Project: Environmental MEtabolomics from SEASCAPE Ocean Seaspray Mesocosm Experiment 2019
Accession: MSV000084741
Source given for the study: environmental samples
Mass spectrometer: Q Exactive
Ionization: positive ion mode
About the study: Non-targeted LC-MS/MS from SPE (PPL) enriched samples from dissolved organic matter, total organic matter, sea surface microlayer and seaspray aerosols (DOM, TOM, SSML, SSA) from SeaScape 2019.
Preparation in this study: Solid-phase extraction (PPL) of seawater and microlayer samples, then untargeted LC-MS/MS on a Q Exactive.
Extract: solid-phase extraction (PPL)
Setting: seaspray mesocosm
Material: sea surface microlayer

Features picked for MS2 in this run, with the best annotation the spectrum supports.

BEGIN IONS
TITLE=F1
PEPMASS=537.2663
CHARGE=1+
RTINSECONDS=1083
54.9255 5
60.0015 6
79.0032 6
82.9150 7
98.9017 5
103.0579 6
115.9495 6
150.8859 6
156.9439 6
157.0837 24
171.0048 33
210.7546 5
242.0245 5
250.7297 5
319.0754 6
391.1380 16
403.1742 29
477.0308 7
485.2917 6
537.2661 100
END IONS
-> Unknown.

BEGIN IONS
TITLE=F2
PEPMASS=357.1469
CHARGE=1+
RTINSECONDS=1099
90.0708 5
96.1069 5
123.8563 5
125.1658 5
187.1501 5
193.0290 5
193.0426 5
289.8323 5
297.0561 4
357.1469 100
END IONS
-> Unassigned.

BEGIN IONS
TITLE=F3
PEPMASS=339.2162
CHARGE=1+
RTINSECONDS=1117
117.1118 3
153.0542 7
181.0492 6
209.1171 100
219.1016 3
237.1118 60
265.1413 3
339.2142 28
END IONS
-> Ion C19H31O5+, likely [M+H]+ of C19H30O5; structure open. Likely class: Carboxylic acids and derivatives.
Fragment ions: 339.2142 C19H31O5+ precursor; 237.1118 C13H17O4+; 209.1171 C12H17O3+; 181.0492 C9H9O4+; 153.0542 C8H9O3+

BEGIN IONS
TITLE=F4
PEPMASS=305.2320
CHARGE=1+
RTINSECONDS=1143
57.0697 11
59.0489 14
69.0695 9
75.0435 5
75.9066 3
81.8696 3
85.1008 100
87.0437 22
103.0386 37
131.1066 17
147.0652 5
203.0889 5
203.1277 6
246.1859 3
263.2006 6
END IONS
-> Ion C16H33O5+, likely [M+H]+ of C16H32O5; structure open.
Fragment ions: 203.1277 C10H19O4+; 147.0652 C6H11O4+; 131.1066 C7H15O2+; 103.0386 C4H7O3+; 87.0437 C4H7O2+; 85.1008 C6H13+; 75.0435 C3H7O2+; 69.0695 C5H9+; 59.0489 C3H7O+; 57.0697 C4H9+

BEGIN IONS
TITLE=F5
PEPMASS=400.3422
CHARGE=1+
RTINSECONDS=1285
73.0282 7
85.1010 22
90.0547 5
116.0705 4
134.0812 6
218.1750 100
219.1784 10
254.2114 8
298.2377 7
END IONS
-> Ion formula C23H46NO4+; adduct and structure open.
Fragment ions: 298.2377 C17H32NO3+; 254.2114 C15H28NO2+; 218.1750 C11H24NO3+; 134.0812 C5H12NO3+; 116.0705 C5H10NO2+; 90.0547 C3H8NO2+; 85.1010 C6H13+; 73.0282 C3H5O2+

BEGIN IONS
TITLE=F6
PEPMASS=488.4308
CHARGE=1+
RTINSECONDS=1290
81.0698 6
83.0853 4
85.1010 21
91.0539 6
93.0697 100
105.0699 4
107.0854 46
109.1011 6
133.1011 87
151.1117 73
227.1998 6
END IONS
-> C28H58NO5+ fits the precursor and fragments; [M+NH4]+ of C28H54O5. Structure not assigned.
Fragment ions: 227.1998 C14H27O2+; 151.1117 C10H15O+; 133.1011 C10H13+; 109.1011 C8H13+; 107.0854 C8H11+; 105.0699 C8H9+; 93.0697 C7H9+; 91.0539 C7H7+; 85.1010 C6H13+; 81.0698 C6H9+
